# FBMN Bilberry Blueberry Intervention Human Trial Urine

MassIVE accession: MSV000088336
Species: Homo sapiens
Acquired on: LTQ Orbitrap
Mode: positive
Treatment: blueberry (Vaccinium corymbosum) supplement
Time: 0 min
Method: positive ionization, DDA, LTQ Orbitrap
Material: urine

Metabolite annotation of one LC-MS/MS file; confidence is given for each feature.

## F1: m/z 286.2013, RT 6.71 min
227.1274 (100, C12H19O4+ (loss of C3H9N)), 85.0281 (29, C4H5O2+), 143.0315 (10), 177.0677 (8), 193.2312 (7), 125.0965 (7, C8H13O+), 193.1454 (7), 193.1817 (7), 193.1628 (6), 70.9210 (5), 156.9766 (4), 193.1243 (4), 234.0182 (4), 75.9823 (4), 255.9075 (4), 193.2121 (4), 282.7162 (3), 267.1062 (3), 192.2357 (3)
ID: Ion formula C15H28NO4+; adduct and structure open. Estimated probability 0.99.

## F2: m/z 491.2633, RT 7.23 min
473.2527 (100, C27H37O7+ (loss of H2O)), 315.2314 (76, C21H31O2+), 297.2210 (46, C21H29O+), 279.2109 (23, C21H27+), 341.3804 (21), 455.2401 (15, C27H35O6+ (loss of 2 H2O)), 467.0195 (13), 191.0057 (10), 333.2443 (10), 190.9810 (10, C5H3O8+), 190.9691 (9), 193.2105 (8), 261.0600 (7, C10H13O8+), 343.1175 (6), 190.9521 (6), 255.1606 (6), 193.1313 (5), 193.1514 (5), 474.8986 (5), 193.1743 (5), 255.2099 (4, C19H27+), 143.0192 (4, C2H7O7+)
ID: Ion formula C27H39O8+; adduct and structure open. Estimated probability 0.96.

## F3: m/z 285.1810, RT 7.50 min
268.1536 (100, C14H22NO4+ (loss of NH3)), 130.0493 (43, C5H8NO3+), 240.1589 (24, C13H22NO3+ (loss of CH3NO)), 129.0654 (21, C5H9N2O2+), 139.1113 (15, C9H15O+), 147.0758 (15, C5H11N2O3+), 156.1376 (14, C9H18NO+), 193.1360 (6), 239.1750 (6, C13H23N2O2+ (loss of CH2O2)), 267.1707 (6, C14H23N2O3+ (loss of H2O)), 143.0172 (5), 193.2157 (5), 70.9212 (5), 193.1691 (5, C12H21N2+ (loss of C2H4O4)), 193.0975 (5), 168.1274 (4), 193.1893 (4), 222.1512 (4), 170.9554 (3), 84.0446 (3), 175.0829 (3), 156.9610 (3)
ID: Ion formula C14H25N2O4+; adduct and structure open. Estimated probability 1.00.

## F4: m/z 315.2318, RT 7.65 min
297.2209 (100, C21H29O+ (loss of H2O)), 279.2105 (64, C21H27+ (loss of 2 H2O)), 256.1615 (20), 269.2257 (12, C20H29+ (loss of CH2O2)), 255.2115 (9), 255.1614 (9), 215.1425 (7, C15H19O+), 187.1115 (7, C13H15O+), 193.1780 (6), 143.0201 (6), 241.1946 (6, C18H25+ (loss of C3H6O2)), 193.1328 (6), 193.0942 (5), 262.7045 (5), 193.2430 (5), 159.1178 (5), 223.1476 (4), 193.2053 (4), 193.0718 (4), 193.1466 (4), 168.1315 (4), 183.1155 (3)
ID: Ion formula C21H31O2+; adduct and structure open. Likely class: Steroids and steroid derivatives. Estimated probability 1.00.
Chance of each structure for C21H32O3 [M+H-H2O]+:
Alfaxalone, CC(=O)C1CCC2C3CCC4CC(O)CCC4(C)C3C(=O)CC12C, p=0.30
something else, p=0.70

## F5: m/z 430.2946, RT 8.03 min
355.2627 (100, C24H35O2+ (loss of C2H5NO2)), 309.2574 (71, C23H33+), 337.2519 (37, C24H33O+ (loss of C2H7NO3)), 341.3779 (24), 412.2835 (24, C26H38NO3+ (loss of H2O)), 319.2421 (12, C24H31+), 343.1385 (7), 143.0162 (7), 193.0985 (7), 193.1717 (7), 262.7188 (6), 342.0170 (5), 193.1373 (5), 193.2209 (4), 360.0291 (4), 156.9616 (4), 255.1781 (4), 215.1782 (4), 193.0749 (4), 341.2678 (3), 319.3133 (3), 240.1831 (3)
ID: Ion formula C26H40NO4+; adduct and structure open. Likely class: Steroids and steroid derivatives. Estimated probability 1.00.
Chance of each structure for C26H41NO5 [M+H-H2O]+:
CC(CCC(=O)NCC(=O)O)C1CCC2C3CCC4CC(O)CCC4(C)C3CC(=O)C12C (in silico), p=0.11
something else, p=0.89

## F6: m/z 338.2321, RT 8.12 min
135.1165 (100, C10H15+), 177.1270 (77, C12H17O+), 159.1165 (54, C12H15+), 157.0490 (32, C7H9O4+), 149.1321 (29, C11H17+), 279.1592 (15, C16H23O4+ (loss of C3H9N)), 107.0853 (14, C8H11+), 85.0280 (13, C4H5O2+), 133.1011 (11, C10H13+), 131.0853 (9, C10H11+), 93.0694 (8, C7H9+), 135.0805 (8, C9H11O+), 195.1375 (7, C12H19O2+), 193.0975 (6), 193.1792 (6), 117.0693 (6, C9H9+), 143.0089 (5), 193.2058 (5), 144.1010 (5, C7H14NO2+), 193.1336 (5), 262.7212 (4), 156.9510 (4)
ID: Ion formula C19H32NO4+; adduct and structure open. Estimated probability 0.99.

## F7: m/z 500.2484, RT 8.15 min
307.1898 (100, C18H27O4+), 289.1795 (93, C18H25O3+), 341.3379 (13), 191.1063 (9, C12H15O2+), 467.0453 (7), 143.0192 (6, C2H7O7+), 483.2220 (5, C24H35O10+ (loss of NH3)), 151.0747 (4, C9H11O2+), 373.2011 (4, C22H29O5+), 193.1208 (4), 163.0748 (4), 193.2045 (4), 343.1363 (3), 193.1448 (3), 319.3726 (3), 262.7126 (3), 331.1914 (3), 193.1010 (3), 474.9162 (3), 193.1726 (3), 341.3932 (3), 271.1694 (3)
ID: Ion C24H38NO10+, likely [M+NH4]+ of C24H34O10; structure open. Estimated probability 0.96.

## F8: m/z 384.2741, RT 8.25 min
205.1582 (100, C14H21O+), 187.1476 (56, C14H19+), 366.2633 (34, C21H36NO4+ (loss of H2O)), 163.1477 (34, C12H19+), 341.3491 (32), 149.0957 (16, C10H13O+), 145.1005 (12, C11H13+), 157.0493 (12, C7H9O4+), 193.1976 (11), 177.1631 (10, C13H21+), 193.1085 (10), 193.1538 (9), 343.1423 (9), 193.0905 (8), 131.0853 (8, C10H11+), 262.7166 (7), 143.0135 (6), 121.1000 (6, C9H13+), 193.2251 (6), 173.0742 (6), 193.1697 (6), 353.2165 (5)
ID: Ion formula C21H38NO5+; adduct and structure open. Estimated probability 0.94.

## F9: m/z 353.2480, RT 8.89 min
335.2365 (100, C24H31O+ (loss of H2O)), 243.1375 (92, C16H19O2+), 307.2416 (81, C23H31+ (loss of CH2O2)), 271.1691 (22, C18H23O2+ (loss of C6H10)), 255.2098 (19, C19H27+ (loss of C5H6O2)), 341.3695 (17), 317.2266 (12, C24H29+ (loss of 2 H2O)), 285.1841 (9, C19H25O2+ (loss of C5H8)), 143.0306 (8), 253.1589 (7, C18H21O+), 193.2065 (7), 343.1410 (6), 193.0919 (6), 193.0488 (6), 193.1486 (6), 341.3135 (5), 193.1664 (5), 239.1423 (5, C17H19O+), 262.7180 (5), 225.1618 (5), 307.6736 (4), 197.1311 (4, C15H17+)
ID: Tentative composition C24H33O2+. Estimated probability 0.69.
